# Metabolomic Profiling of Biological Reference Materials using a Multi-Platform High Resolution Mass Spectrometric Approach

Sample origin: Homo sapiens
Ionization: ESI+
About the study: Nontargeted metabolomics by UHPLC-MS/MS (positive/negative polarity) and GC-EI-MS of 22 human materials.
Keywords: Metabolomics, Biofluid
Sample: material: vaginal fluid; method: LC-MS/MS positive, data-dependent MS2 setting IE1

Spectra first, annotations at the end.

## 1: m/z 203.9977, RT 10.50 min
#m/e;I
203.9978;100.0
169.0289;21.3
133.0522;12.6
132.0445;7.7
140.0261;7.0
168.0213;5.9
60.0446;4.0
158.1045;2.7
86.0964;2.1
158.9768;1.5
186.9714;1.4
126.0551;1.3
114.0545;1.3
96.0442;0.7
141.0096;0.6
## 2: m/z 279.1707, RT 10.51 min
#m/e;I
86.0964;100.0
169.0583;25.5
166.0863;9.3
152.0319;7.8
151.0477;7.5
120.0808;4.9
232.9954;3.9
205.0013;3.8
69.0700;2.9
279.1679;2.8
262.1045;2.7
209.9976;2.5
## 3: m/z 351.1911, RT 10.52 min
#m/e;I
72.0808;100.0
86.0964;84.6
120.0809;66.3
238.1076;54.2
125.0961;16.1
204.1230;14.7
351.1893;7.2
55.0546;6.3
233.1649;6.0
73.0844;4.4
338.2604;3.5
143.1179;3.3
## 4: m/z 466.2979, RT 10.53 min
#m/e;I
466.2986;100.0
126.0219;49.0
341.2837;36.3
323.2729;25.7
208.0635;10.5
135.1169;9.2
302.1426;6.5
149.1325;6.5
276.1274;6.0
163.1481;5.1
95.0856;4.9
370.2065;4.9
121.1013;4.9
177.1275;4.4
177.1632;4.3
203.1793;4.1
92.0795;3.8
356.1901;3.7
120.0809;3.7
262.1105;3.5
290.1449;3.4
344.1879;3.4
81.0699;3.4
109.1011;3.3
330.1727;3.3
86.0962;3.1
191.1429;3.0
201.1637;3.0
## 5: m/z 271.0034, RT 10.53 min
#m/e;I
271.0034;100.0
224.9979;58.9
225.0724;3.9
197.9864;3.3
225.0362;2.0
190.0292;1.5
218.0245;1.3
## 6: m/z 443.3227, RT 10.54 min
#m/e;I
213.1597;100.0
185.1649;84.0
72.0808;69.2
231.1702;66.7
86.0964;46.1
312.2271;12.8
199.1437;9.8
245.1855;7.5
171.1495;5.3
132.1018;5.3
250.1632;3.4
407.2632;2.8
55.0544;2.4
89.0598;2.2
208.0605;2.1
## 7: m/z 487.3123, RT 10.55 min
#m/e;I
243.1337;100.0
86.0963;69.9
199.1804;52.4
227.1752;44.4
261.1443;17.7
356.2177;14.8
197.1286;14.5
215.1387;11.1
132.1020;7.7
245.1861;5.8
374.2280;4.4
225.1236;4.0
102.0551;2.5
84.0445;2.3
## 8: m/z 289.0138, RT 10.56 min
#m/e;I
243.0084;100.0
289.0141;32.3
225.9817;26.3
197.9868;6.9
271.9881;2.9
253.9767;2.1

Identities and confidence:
1 (203.9977): Composition C8H8Cl2NO+; not identified further.
Candidates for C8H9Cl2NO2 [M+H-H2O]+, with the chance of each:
- NCC(O)c1cc(Cl)c(O)c(Cl)c1 (in silico), p=15%
- 4-(2-amino-1-hydroxyethyl)-3,5-dichlorophenol, NCC(O)c1c(Cl)cc(O)cc1Cl, p=7%
- none of these, p=78%
Annotated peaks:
- 203.9978 precursor
- 186.9714 C8H5Cl2O+ (loss of NH3)
- 169.0289 C8H8ClNO+•
- 168.0213 C8H7ClNO+ (loss of HCl)
- 158.9768 C7H5Cl2+ (loss of CH3NO)
- 140.0261 C7H7ClN+ (loss of CHClO)
- 60.0446 C2H6NO+
2 (279.1707): C15H23N2O3+; most likely C15H22N2O3 as [M+H]+. No structure assigned. Class: Carboxylic acids and derivatives.
Candidates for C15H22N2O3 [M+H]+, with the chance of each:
- H-Ile-Phe, CCC(C)C(N)C(=O)NC(Cc1ccccc1)C(=O)O, p=18%
- none of these, p=82%
Annotated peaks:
- 279.1679 precursor
- 166.0863 C9H12NO2+
- 120.0808 C8H10N+
- 86.0964 C5H12N+
3 (351.1911): C18H27N2O5+; most likely C18H26N2O5 as [M+H]+. No structure assigned. Class: Carboxylic acids and derivatives.
Annotated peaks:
- 351.1893 precursor
- 238.1076 C12H16NO4+
- 233.1649 C14H21N2O+
- 204.1230 C9H18NO4+
- 125.0961 C8H13O+
- 120.0809 C8H10N+
- 86.0964 C5H12N+
- 72.0808 C4H10N+
- 55.0546 C4H7+
4 (466.2979): [M+H-H2O]+, C26H45NO5S, C1C(O)CCC2(C)C1CCC1C2CCC2(C)C(C(C)CCC(=O)NCCS(=O)(=O)O)CCC12, Taurolithocholic acid [level 2]. Class: Lipids and lipid-like molecules / Steroids and steroid derivatives.
Annotated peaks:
- 466.2986 precursor
- 341.2837 C24H37O+
- 323.2729 C24H35+
- 302.1426 C14H24NO4S+
- 276.1274 C12H22NO4S+
- 208.0635 C7H14NO4S+
- 203.1793 C15H23+
- 191.1429 C13H19O+
- 177.1275 C12H17O+
- 163.1481 C12H19+
- 149.1325 C11H17+
- 135.1169 C10H15+
- 126.0219 C2H8NO3S+
- 121.1013 C9H13+
- 109.1011 C8H13+
- 95.0856 C7H11+
- 81.0699 C6H9+
5 (271.0034): C11H9Cl2N2O2+; most likely C11H8Cl2N2O2 as [M+H]+. No structure assigned.
Annotated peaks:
- 271.0034 precursor
- 224.9979 C10H7Cl2N2+ (loss of CH2O2)
- 197.9864 C9H6Cl2N+ (loss of C2H3NO2)
6 (443.3227): C22H43N4O5+; most likely C22H42N4O5 as [M+H]+. No structure assigned. Class: Polypeptides.
Candidates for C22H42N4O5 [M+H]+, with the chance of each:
- CC(C)CC(NC(=O)C(NC(=O)C(CC(C)C)NC(=O)C(N)C(C)C)C(C)C)C(=O)O, p=11%
- none of these, p=89%
Annotated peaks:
- 312.2271 C16H30N3O3+
- 245.1855 C12H25N2O3+
- 231.1702 C11H23N2O3+
- 213.1597 C11H21N2O2+
- 199.1437 C10H19N2O2+
- 185.1649 C10H21N2O+
- 171.1495 C9H19N2O+
- 132.1018 C6H14NO2+
- 86.0964 C5H12N+
- 72.0808 C4H10N+
7 (487.3123): C23H43N4O7+; most likely C23H42N4O7 as [M+H]+. No structure assigned.
Annotated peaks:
- 374.2280 C17H32N3O6+
- 356.2177 C17H30N3O5+
- 261.1443 C11H21N2O5+
- 245.1861 C12H25N2O3+
- 243.1337 C11H19N2O4+
- 227.1752 C12H23N2O2+
- 225.1236 C11H17N2O3+
- 215.1387 C10H19N2O3+
- 199.1804 C11H23N2O+
- 197.1286 C10H17N2O2+
- 132.1020 C6H14NO2+
- 86.0963 C5H12N+
8 (289.0138): C11H11Cl2N2O3+; most likely C11H10Cl2N2O3 as [M+H]+. No structure assigned. Class: Indoles and derivatives.
Annotated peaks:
- 289.0141 precursor
- 243.0084 C10H9Cl2N2O+ (loss of CH2O2)
- 225.9817 C10H6Cl2NO+ (loss of CH5NO2)
- 197.9868 C9H6Cl2N+ (loss of C2H5NO3)
